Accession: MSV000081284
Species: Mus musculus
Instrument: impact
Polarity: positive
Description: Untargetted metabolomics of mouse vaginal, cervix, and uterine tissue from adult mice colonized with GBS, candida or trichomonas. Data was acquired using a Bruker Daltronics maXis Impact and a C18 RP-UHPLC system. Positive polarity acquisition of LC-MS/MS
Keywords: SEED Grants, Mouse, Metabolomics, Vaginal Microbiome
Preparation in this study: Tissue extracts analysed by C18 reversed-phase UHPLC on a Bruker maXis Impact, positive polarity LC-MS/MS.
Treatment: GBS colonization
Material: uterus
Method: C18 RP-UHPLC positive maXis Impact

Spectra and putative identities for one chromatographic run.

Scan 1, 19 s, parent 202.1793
202.179:0.29 = precursor
178.968:0.03
176.974:0.04
123.117:0.04 = C9H15+ (C2H9NO2 lost)
103.094:0.06
102.091:1.00 = C5H12NO+
95.090:0.02
85.065:0.13 = C5H9O+
85.028:0.03
84.082:0.15 = C5H10N+ tetrahydropyridinium (piperidine type)
81.071:0.09
-> Neutral formula C11H23NO2 ([M+H]+); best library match 4-Hydroxy-1-(2-hydroxyethyl)-2,2,6,6-tetramethylpiperidine, SMILES CC1(C)CC(O)CC(C)(C)N1CCO.

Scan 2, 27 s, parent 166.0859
121.083:0.12
120.080:1.00 = C8H10N+ phenylalanine immonium
120.045:0.02
119.074:0.03
105.045:0.14
104.057:0.05
103.055:0.62 = C8H7+ (CH5NO2 lost)
102.971:0.05
95.051:0.08
93.070:0.05 = C7H9+ (C2H3NO2 lost)
91.057:0.05
84.961:0.18
79.056:0.05
77.040:0.02
-> Phenylalanine, C9H11NO2, [M+H]+, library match (level 2). SMILES NC(Cc1ccccc1)C(=O)O. (Carboxylic acids and derivatives)

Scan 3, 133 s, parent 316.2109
316.211:0.16 = precursor
150.063:0.03
149.060:0.10 = C9H9O2+
128.106:0.15 = C7H14NO+
123.116:0.43 = C9H15+
115.041:0.08
106.037:0.04
103.096:0.05
102.092:1.00 = C5H12NO+
84.082:0.08
81.070:0.10 = C6H9+
-> Likely formula C16H29NO5 ([M+H]+, ion C16H30NO5+). Class: Fatty Acyls. Estimated probability 0.90.
Possible structures for C16H29NO5 [M+H]+ (probability): 0.11 COC(=O)CCC(=O)OCCN1C(C)(C)CC(O)CC1(C)C; 0.03 CC1(C)CC(OC(=O)CCCC(=O)O)CC(C)(C)N1CCO (in silico); 0.03 COC(=O)CCC(=O)OC1CC(C)(C)N(CCO)C(C)(C)C1 (in silico); 0.83 none of these

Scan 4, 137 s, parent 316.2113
316.212:0.15 = precursor
184.168:0.03
149.061:0.05
128.106:0.13 = C7H14NO+
124.120:0.02
123.117:0.38 = C9H15+
116.044:0.03
115.039:0.12 = C5H7O3+
103.095:0.11
102.092:1.00 = C5H12NO+
95.089:0.03
84.081:0.07 = C5H10N+
81.070:0.07 = C6H9+
-> Likely formula C16H29NO5 ([M+H]+, ion C16H30NO5+). Class: Fatty Acyls. Estimated probability 0.91.
Possible structures for C16H29NO5 [M+H]+ (probability): 0.11 COC(=O)CCC(=O)OCCN1C(C)(C)CC(O)CC1(C)C; 0.03 CC1(C)CC(OC(=O)CCCC(=O)O)CC(C)(C)N1CCO (in silico); 0.03 COC(=O)CCC(=O)OC1CC(C)(C)N(CCO)C(C)(C)C1 (in silico); 0.83 none of these

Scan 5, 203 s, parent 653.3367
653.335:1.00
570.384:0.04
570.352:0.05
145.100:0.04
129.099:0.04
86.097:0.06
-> Not annotated.

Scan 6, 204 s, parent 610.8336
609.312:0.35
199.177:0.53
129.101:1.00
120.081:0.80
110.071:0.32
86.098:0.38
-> Unassigned.

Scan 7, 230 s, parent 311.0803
311.081:0.20 = precursor
245.103:0.12 = C12H13N4O2+ (H2O2S lost)
230.079:0.04
218.023:0.08 = C6H8N3O4S+ (C6H7N lost)
173.058:0.07
157.079:0.07
157.014:0.03
156.077:1.00 = C6H10N3O2+
156.011:0.42 = C6H6NO2S+
155.068:0.08
154.061:0.10 = C6H8N3O2+
141.053:0.04
127.050:0.03
125.058:0.03
110.060:0.03
109.047:0.02
108.045:0.36 = C6H6NO+
92.050:0.20 = C6H6N+
-> The ion is C12H15N4O4S+. Estimated probability 1.00.

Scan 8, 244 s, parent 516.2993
480.273:0.14
463.273:0.17 = C23H43O7S+ (C3H3N lost)
462.268:0.33 = C26H40NO4S+ (3 H2O lost)
355.262:0.32 = C24H35O2+
353.247:0.13
338.255:0.11
337.253:0.50 = C24H33O+
335.237:0.15
325.253:0.12
319.241:0.13 = C24H31+
307.239:0.10
213.163:0.11 = C16H21+
199.149:0.14 = C15H19+
161.132:0.14 = C12H17+
159.117:0.27 = C12H15+
147.118:0.15
145.101:0.11 = C11H13+
126.022:1.00 = C2H8NO3S+
-> [M+H]+ of C26H45NO7S. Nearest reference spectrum taurohyocholic acid, CC(CCC(=O)NCCS(=O)(=O)O)C1CCC2C3C(O)C(O)C4CC(O)CCC4(C)C3CCC12C; the fit is partial, so an isomer is as likely. Compound class: Steroids and steroid derivatives.

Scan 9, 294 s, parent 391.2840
373.274:0.17 = C24H37O3+ (H2O lost)
356.266:0.29
355.263:1.00 = C24H35O2+ (2 H2O lost)
337.252:0.18 = C24H33O+ (3 H2O lost)
213.164:0.15 = C16H21+
199.148:0.18 = C15H19+
195.138:0.12 = C12H19O2+
177.127:0.12 = C12H17O+
173.132:0.19 = C13H17+
161.132:0.19 = C12H17+
159.117:0.76 = C12H15+
147.116:0.24 = C11H15+
145.102:0.23 = C11H13+
135.117:0.18 = C10H15+
133.101:0.31 = C10H13+
131.084:0.12 = C10H11+
105.070:0.22 = C8H9+
95.086:0.12 = C7H11+
-> Likely formula C24H38O4 ([M+H]+, ion C24H39O4+). Class: Steroids and steroid derivatives. Estimated probability 0.80.
Possible structures for C24H38O4 [M+H]+ (probability): 0.09 CC(CCC(=O)O)C1CCC2C3CC(=O)C4CC(O)CCC4(C)C3CCC12C; 0.05 3beta,7beta-Dihydroxychol-5-en-24-oic Acid, CC(CCC(=O)O)C1CCC2C3C(O)C=C4CC(O)CCC4(C)C3CCC12C; 0.86 none of these

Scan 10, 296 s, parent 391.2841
373.274:0.13 = C24H37O3+ (H2O lost)
356.266:0.26
355.263:1.00 = C24H35O2+ (2 H2O lost)
337.253:0.23 = C24H33O+ (3 H2O lost)
213.162:0.12 = C16H21+
199.148:0.20 = C15H19+
195.136:0.16
173.131:0.15 = C13H17+
161.133:0.15 = C12H17+
159.117:0.54 = C12H15+
149.133:0.10 = C11H17+
147.116:0.20 = C11H15+
145.101:0.23 = C11H13+
135.115:0.12
133.100:0.24 = C10H13+
119.085:0.16 = C9H11+
105.070:0.18 = C8H9+
81.071:0.10
-> Likely formula C24H38O4 ([M+H]+, ion C24H39O4+). Class: Steroids and steroid derivatives. Estimated probability 0.81.
Possible structures for C24H38O4 [M+H]+ (probability): 0.06 3beta,6beta-Dihydroxychol-4-en-24-oic Acid, CC(CCC(=O)O)C1CCC2C3CC(O)C4=CC(O)CCC4(C)C3CCC12C; 0.06 3beta,7beta-Dihydroxychol-5-en-24-oic Acid, CC(CCC(=O)O)C1CCC2C3C(O)C=C4CC(O)CCC4(C)C3CCC12C; 0.88 none of these

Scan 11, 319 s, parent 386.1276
386.129:0.58 = precursor
320.152:0.07 = C18H18N5O+ (H2O2S lost)
311.080:0.03
305.129:0.05
293.069:0.04
245.102:0.04 = C12H13N4O2+
232.124:0.07
231.123:0.35 = C12H15N4O+
230.114:0.42
229.107:1.00 = C12H13N4O+
215.092:0.11 = C11H11N4O+
214.084:0.03
202.099:0.06
156.012:0.10 = C6H6NO2S+
125.057:0.08
108.041:0.03
106.065:0.04
92.048:0.04
-> Likely formula C18H19N5O3S ([M+H]+, ion C18H20N5O3S+). Estimated probability 0.98.
Possible structures for C18H19N5O3S [M+H]+ (probability): 0.11 Nc1ccc(S(=O)(=O)Nc2nc3ccccc3nc2N2CCOCC2)cc1; 0.89 none of these

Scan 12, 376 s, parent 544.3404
544.340:0.16 = precursor
526.328:0.03
483.249:0.06
258.112:0.02
185.075:0.05
184.073:1.00 = C5H15NO4P+
125.000:0.07 = C2H6O4P+
105.109:0.03
104.107:0.25 = C5H14NO+
86.097:0.04 = C5H12N+
-> [M+H]+ of LPC 20:4, C28H50NO7P (rule-based lipid annotation).
